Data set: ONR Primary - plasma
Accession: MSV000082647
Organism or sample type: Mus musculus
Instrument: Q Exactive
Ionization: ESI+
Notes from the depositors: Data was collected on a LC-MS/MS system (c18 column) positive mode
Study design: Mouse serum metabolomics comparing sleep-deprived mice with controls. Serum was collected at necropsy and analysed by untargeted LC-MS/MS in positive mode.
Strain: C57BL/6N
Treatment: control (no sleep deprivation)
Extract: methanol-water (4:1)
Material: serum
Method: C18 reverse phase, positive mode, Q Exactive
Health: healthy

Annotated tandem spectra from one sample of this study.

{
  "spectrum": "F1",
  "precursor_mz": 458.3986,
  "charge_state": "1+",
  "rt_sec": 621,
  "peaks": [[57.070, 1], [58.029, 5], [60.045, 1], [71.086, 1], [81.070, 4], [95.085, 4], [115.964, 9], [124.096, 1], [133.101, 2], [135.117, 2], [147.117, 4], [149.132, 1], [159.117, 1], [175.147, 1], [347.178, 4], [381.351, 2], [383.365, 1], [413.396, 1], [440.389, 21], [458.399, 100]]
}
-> The ion is C30H52NO2+. Confidence 1.00.
Annotated peaks: 57.070 C4H9+; 58.029 C2H4NO+; 60.045 C2H6NO+; 71.086 C5H11+; 81.070 C6H9+; 95.085 C7H11+; 133.101 C10H13+; 135.117 C10H15+; 147.117 C11H15+; 149.132 C11H17+; 159.117 C12H15+; 381.351 C28H45+ (C2H7NO2 lost); 440.389 C30H50NO+ (H2O lost); 458.399 precursor

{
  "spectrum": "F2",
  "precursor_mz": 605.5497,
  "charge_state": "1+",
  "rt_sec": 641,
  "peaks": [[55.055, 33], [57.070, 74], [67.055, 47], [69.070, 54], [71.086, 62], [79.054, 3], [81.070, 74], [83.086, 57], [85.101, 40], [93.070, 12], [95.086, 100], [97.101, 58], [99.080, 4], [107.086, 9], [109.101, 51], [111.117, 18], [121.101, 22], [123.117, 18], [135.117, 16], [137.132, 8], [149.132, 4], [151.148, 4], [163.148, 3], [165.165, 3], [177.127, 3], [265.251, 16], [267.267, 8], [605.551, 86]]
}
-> C39H73O4+; most likely C39H74O5 as [M+H-H2O]+. No structure assigned. Likely class: Glycerolipids. Confidence 0.96.
Annotated peaks: 55.055 C4H7+; 57.070 C4H9+; 67.055 C5H7+; 69.070 C5H9+; 71.086 C5H11+; 81.070 C6H9+; 83.086 C6H11+; 85.101 C6H13+; 93.070 C7H9+; 95.086 C7H11+; 97.101 C7H13+; 107.086 C8H11+; 109.101 C8H13+; 111.117 C8H15+; 121.101 C9H13+; 123.117 C9H15+; 135.117 C10H15+; 137.132 C10H17+; 149.132 C11H17+; 267.267 C18H35O+; 605.551 precursor

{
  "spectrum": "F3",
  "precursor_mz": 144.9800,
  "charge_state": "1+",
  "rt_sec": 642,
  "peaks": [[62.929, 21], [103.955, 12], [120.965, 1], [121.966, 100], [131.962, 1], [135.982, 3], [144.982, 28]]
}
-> No confident match or formula.

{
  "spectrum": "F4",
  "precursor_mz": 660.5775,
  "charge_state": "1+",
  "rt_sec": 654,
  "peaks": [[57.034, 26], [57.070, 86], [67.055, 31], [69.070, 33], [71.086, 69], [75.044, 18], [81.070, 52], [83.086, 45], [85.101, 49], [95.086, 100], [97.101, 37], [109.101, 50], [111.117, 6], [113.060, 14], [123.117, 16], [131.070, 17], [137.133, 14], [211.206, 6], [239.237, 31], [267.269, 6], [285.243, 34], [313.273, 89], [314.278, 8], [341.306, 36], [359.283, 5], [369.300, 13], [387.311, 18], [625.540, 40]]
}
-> C38H78NO7+; most likely C38H74O7 as [M+NH4]+. No structure assigned. Likely class: Glycerolipids. Confidence 0.93.
Annotated peaks: 57.034 C3H5O+; 57.070 C4H9+; 67.055 C5H7+; 69.070 C5H9+; 71.086 C5H11+; 75.044 C3H7O2+; 81.070 C6H9+; 83.086 C6H11+; 85.101 C6H13+; 95.086 C7H11+; 97.101 C7H13+; 109.101 C8H13+; 111.117 C8H15+; 113.060 C6H9O2+; 123.117 C9H15+; 131.070 C6H11O3+; 137.133 C10H17+; 211.206 C14H27O+; 239.237 C16H31O+; 267.269 C18H35O+; 285.243 C17H33O3+; 313.273 C19H37O3+; 341.306 C21H41O3+; 387.311 C22H43O5+; 625.540 C38H73O6+ (H2O + NH3 lost)
Ranked candidates for C38H74O7 [M+NH4]+: CCCCCCCCCCCCCCCC(=O)OCC(O)COCC(O)COC(=O)CCCCCCCCCCCCCCC (in silico) (0.09); CCCCCCCCCCCCCCCC(=O)OCC(CO)OC(CO)COC(=O)CCCCCCCCCCCCCCC (0.06); CC(C)CCCCCCCCCCCCC(=O)OCC(O)COCC(O)COC(=O)CCCCCCCCCCCCC(C)C (0.05); CCCCCCCCCCCCCCCC(=O)OCC(COCC(O)CO)OC(=O)CCCCCCCCCCCCCCC (in silico) (0.03); other (0.77)

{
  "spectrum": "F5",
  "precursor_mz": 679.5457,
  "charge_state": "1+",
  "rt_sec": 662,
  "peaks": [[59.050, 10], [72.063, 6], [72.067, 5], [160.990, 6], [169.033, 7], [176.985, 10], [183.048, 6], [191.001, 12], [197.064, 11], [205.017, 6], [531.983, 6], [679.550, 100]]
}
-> Not annotated.

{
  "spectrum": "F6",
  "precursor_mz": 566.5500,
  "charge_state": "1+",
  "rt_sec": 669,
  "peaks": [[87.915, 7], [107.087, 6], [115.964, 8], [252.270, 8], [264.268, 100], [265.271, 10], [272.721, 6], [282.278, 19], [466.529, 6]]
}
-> Cer 18:1;O2/18:0, C36H71NO3, [M+H]+; ceramide by its class-specific fragments.
Annotated peaks: 264.268 C18H34N+; 282.278 C18H36NO+

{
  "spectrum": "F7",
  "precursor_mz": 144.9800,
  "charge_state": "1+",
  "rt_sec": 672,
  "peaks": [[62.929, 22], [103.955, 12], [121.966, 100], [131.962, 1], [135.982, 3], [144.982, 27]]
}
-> No annotation.

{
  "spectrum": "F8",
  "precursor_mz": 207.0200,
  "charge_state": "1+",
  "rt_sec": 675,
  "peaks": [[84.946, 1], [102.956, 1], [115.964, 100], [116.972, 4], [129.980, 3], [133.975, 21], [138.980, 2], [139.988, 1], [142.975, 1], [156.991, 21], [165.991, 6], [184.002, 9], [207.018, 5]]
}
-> Unknown.

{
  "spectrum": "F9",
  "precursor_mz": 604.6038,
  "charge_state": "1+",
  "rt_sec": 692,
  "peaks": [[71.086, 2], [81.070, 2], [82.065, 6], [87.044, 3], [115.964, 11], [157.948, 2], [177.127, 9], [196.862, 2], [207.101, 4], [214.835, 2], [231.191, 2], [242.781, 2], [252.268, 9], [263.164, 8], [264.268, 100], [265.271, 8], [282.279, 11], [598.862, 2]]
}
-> Lipid: Cer 18:1;O2/22:0 (C40H79NO3, [M+H-H2O]+).
Annotated peaks: 82.065 C5H8N+; 177.127 C12H17O+; 252.268 C17H34N+; 264.268 C18H34N+; 282.279 C18H36NO+

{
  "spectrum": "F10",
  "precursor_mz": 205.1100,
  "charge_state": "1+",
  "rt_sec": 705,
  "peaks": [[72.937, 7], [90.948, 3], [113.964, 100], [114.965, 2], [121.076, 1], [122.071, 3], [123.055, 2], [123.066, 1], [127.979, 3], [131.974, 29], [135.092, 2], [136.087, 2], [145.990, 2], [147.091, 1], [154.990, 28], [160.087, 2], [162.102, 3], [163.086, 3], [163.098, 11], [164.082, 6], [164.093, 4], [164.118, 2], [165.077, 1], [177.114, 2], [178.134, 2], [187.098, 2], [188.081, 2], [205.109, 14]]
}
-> Unassigned.

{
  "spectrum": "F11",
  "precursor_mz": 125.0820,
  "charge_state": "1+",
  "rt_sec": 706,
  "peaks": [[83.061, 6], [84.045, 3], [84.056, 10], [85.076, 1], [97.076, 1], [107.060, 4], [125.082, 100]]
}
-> The ion is C5H9N4+. Confidence 1.00.
Annotated peaks: 83.061 C4H7N2+ (CH2N2 lost); 84.056 C3H6N3+ (C2H3N lost); 85.076 C4H9N2+ (CN2 lost); 125.082 precursor
